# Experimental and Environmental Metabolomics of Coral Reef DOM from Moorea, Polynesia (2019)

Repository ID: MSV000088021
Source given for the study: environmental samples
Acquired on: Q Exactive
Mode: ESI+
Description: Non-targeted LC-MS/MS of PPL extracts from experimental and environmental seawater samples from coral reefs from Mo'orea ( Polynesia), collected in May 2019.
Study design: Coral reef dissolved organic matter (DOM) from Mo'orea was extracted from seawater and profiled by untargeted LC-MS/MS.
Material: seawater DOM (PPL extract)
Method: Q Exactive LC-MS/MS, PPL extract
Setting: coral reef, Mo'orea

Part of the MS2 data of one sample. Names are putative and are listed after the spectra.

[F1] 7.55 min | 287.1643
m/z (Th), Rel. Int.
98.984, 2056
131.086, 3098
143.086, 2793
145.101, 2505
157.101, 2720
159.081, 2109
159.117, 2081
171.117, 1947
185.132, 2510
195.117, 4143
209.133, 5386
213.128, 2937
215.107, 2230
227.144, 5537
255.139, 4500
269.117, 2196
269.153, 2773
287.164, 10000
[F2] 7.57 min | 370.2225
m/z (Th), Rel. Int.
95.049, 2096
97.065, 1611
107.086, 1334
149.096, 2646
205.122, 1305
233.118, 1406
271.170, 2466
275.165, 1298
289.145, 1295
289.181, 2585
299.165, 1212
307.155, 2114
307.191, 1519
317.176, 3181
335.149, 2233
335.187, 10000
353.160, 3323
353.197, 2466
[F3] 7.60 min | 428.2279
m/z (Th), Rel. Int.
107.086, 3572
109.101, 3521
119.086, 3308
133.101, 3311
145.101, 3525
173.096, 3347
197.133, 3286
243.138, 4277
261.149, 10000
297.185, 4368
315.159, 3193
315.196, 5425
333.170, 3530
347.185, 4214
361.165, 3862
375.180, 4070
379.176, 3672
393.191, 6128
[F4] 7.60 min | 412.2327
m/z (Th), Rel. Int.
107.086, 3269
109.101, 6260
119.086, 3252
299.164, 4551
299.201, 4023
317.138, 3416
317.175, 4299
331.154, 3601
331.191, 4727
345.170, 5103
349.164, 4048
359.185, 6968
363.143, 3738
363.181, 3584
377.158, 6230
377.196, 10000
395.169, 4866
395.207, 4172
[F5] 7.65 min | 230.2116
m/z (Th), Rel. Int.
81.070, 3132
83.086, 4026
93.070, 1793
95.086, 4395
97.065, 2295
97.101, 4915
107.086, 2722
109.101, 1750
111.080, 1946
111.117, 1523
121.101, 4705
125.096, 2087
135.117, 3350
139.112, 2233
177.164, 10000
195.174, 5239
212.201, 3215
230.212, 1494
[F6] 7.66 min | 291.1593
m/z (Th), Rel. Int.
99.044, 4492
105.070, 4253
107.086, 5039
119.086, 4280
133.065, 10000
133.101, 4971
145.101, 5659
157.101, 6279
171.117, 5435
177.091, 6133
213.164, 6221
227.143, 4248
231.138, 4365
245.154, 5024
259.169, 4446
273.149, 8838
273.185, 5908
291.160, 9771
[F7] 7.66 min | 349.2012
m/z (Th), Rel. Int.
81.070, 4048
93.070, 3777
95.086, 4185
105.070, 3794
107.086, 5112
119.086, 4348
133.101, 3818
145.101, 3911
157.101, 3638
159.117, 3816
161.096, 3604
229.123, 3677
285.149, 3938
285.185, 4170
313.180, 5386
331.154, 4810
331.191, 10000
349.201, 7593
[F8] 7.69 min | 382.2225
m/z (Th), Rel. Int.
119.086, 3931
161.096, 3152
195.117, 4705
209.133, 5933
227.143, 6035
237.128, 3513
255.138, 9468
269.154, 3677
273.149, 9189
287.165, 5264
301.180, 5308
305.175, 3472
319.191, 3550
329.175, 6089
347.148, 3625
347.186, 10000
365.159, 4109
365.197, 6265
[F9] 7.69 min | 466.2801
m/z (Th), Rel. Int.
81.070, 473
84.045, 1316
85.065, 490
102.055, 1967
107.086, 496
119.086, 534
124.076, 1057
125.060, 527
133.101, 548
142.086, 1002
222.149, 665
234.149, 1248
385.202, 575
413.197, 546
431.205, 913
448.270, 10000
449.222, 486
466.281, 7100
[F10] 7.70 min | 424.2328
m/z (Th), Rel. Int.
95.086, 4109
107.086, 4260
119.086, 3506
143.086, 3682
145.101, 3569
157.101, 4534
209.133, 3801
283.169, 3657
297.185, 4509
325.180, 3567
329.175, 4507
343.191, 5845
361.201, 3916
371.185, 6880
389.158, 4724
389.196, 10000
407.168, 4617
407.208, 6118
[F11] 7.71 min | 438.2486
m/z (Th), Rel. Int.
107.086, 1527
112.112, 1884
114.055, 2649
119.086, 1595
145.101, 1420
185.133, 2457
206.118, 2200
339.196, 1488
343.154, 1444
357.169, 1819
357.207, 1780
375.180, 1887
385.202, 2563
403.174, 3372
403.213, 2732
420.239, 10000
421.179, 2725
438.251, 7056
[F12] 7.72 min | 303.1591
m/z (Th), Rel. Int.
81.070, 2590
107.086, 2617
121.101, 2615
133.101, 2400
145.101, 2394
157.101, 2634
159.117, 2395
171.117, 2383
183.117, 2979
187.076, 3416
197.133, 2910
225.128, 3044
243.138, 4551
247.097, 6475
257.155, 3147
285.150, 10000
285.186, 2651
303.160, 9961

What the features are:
F1 (287.1643): The ion is C18H23O3+.
Assigned peaks: 131.086 C10H11+; 143.086 C11H11+; 145.101 C11H13+; 157.101 C12H13+; 159.081 C11H11O+; 159.117 C12H15+; 171.117 C13H15+; 185.132 C14H17+; 195.117 C15H15+; 209.133 C16H17+; 213.128 C15H17O+; 215.107 C14H15O2+; 227.144 C16H19O+; 269.153 C18H21O2+; 287.164 precursor
F2 (370.2225): Ion C19H32NO6+, likely [M+NH4]+ of C19H28O6; structure open.
Assigned peaks: 95.049 C6H7O+; 97.065 C6H9O+; 107.086 C8H11+; 149.096 C10H13O+; 205.122 C13H17O2+; 271.170 C18H23O2+; 275.165 C17H23O3+; 289.145 C17H21O4+; 289.181 C18H25O3+; 299.165 C19H23O3+; 307.155 C17H23O5+; 307.191 C18H27O4+; 317.176 C19H25O4+; 335.187 C19H27O5+; 353.197 C19H29O6+
F3 (428.2279): Ion C21H34NO8+, likely [M+NH4]+ of C21H30O8; structure open.
Assigned peaks: 107.086 C8H11+; 109.101 C8H13+; 119.086 C9H11+; 133.101 C10H13+; 145.101 C11H13+; 173.096 C12H13O+; 197.133 C15H17+; 261.149 C16H21O3+; 297.185 C20H25O2+; 315.159 C19H23O4+; 315.196 C20H27O3+; 333.170 C19H25O5+; 347.185 C20H27O5+; 361.165 C20H25O6+; 375.180 C21H27O6+; 379.176 C20H27O7+; 393.191 C21H29O7+
F4 (412.2327): Ion C21H34NO7+, likely [M+NH4]+ of C21H30O7; structure open.
Assigned peaks: 107.086 C8H11+; 109.101 C8H13+; 119.086 C9H11+; 299.164 C19H23O3+; 299.201 C20H27O2+; 317.138 C18H21O5+; 317.175 C19H25O4+; 331.154 C19H23O5+; 331.191 C20H27O4+; 345.170 C20H25O5+; 349.164 C19H25O6+; 359.185 C21H27O5+; 363.181 C20H27O6+; 377.196 C21H29O6+; 395.207 C21H31O7+
F5 (230.2116): The ion is C13H28NO2+. Likely class: Fatty Acyls.
Assigned peaks: 81.070 C6H9+; 83.086 C6H11+; 93.070 C7H9+; 95.086 C7H11+; 97.065 C6H9O+; 97.101 C7H13+; 107.086 C8H11+; 109.101 C8H13+; 111.080 C7H11O+; 111.117 C8H15+; 121.101 C9H13+; 125.096 C8H13O+; 135.117 C10H15+; 177.164 C13H21+; 195.174 C13H23O+; 212.201 C13H26NO+; 230.212 precursor
F6 (291.1593): The ion is C17H23O4+.
Assigned peaks: 99.044 C5H7O2+; 105.070 C8H9+; 107.086 C8H11+; 119.086 C9H11+; 133.065 C9H9O+; 133.101 C10H13+; 145.101 C11H13+; 157.101 C12H13+; 171.117 C13H15+; 177.091 C11H13O2+; 213.164 C16H21+; 227.143 C16H19O+; 231.138 C15H19O2+; 245.154 C16H21O2+; 273.149 C17H21O3+; 291.160 precursor
F7 (349.2012): The ion is C20H29O5+.
Assigned peaks: 81.070 C6H9+; 93.070 C7H9+; 95.086 C7H11+; 105.070 C8H9+; 107.086 C8H11+; 119.086 C9H11+; 133.101 C10H13+; 145.101 C11H13+; 157.101 C12H13+; 159.117 C12H15+; 161.096 C11H13O+; 229.123 C15H17O2+; 285.149 C18H21O3+; 285.185 C19H25O2+; 313.180 C20H25O3+; 331.191 C20H27O4+; 349.201 precursor
F8 (382.2225): Ion C20H32NO6+, likely [M+NH4]+ of C20H28O6; structure open.
Assigned peaks: 119.086 C9H11+; 161.096 C11H13O+; 195.117 C15H15+; 209.133 C16H17+; 237.128 C17H17O+; 255.138 C17H19O2+; 269.154 C18H21O2+; 273.149 C17H21O3+; 287.165 C18H23O3+; 301.180 C19H25O3+; 305.175 C18H25O4+; 319.191 C19H27O4+; 329.175 C20H25O4+; 347.186 C20H27O5+; 365.197 C20H29O6+
F9 (466.2801): The ion is C25H40NO7+.
Assigned peaks: 81.070 C6H9+; 84.045 C4H6NO+; 85.065 C5H9O+; 102.055 C4H8NO2+; 107.086 C8H11+; 119.086 C9H11+; 124.076 C7H10NO+; 125.060 C7H9O2+; 133.101 C10H13+; 142.086 C7H12NO2+; 222.149 C13H20NO2+; 234.149 C14H20NO2+; 385.202 C23H29O5+; 448.270 C25H38NO6+; 466.281 precursor
F10 (424.2328): Ion C22H34NO7+, likely [M+NH4]+ of C22H30O7; structure open.
Assigned peaks: 95.086 C7H11+; 107.086 C8H11+; 119.086 C9H11+; 143.086 C11H11+; 145.101 C11H13+; 157.101 C12H13+; 209.133 C16H17+; 283.169 C19H23O2+; 297.185 C20H25O2+; 325.180 C21H25O3+; 329.175 C20H25O4+; 343.191 C21H27O4+; 361.201 C21H29O5+; 371.185 C22H27O5+; 389.196 C22H29O6+; 407.208 C22H31O7+
F11 (438.2486): The ion is C23H36NO7+.
Assigned peaks: 107.086 C8H11+; 119.086 C9H11+; 145.101 C11H13+; 185.133 C14H17+; 206.118 C12H16NO2+; 339.196 C22H27O3+; 343.154 C20H23O5+; 357.169 C21H25O5+; 357.207 C22H29O4+; 375.180 C21H27O6+; 385.202 C23H29O5+; 403.213 C23H31O6+; 420.239 C23H34NO6+; 438.251 precursor
F12 (303.1591): The ion is C18H23O4+.
Assigned peaks: 81.070 C6H9+; 107.086 C8H11+; 121.101 C9H13+; 133.101 C10H13+; 145.101 C11H13+; 157.101 C12H13+; 159.117 C12H15+; 171.117 C13H15+; 183.117 C14H15+; 187.076 C12H11O2+; 197.133 C15H17+; 225.128 C16H17O+; 243.138 C16H19O2+; 247.097 C14H15O4+; 257.155 C17H21O2+; 285.150 C18H21O3+; 303.160 precursor
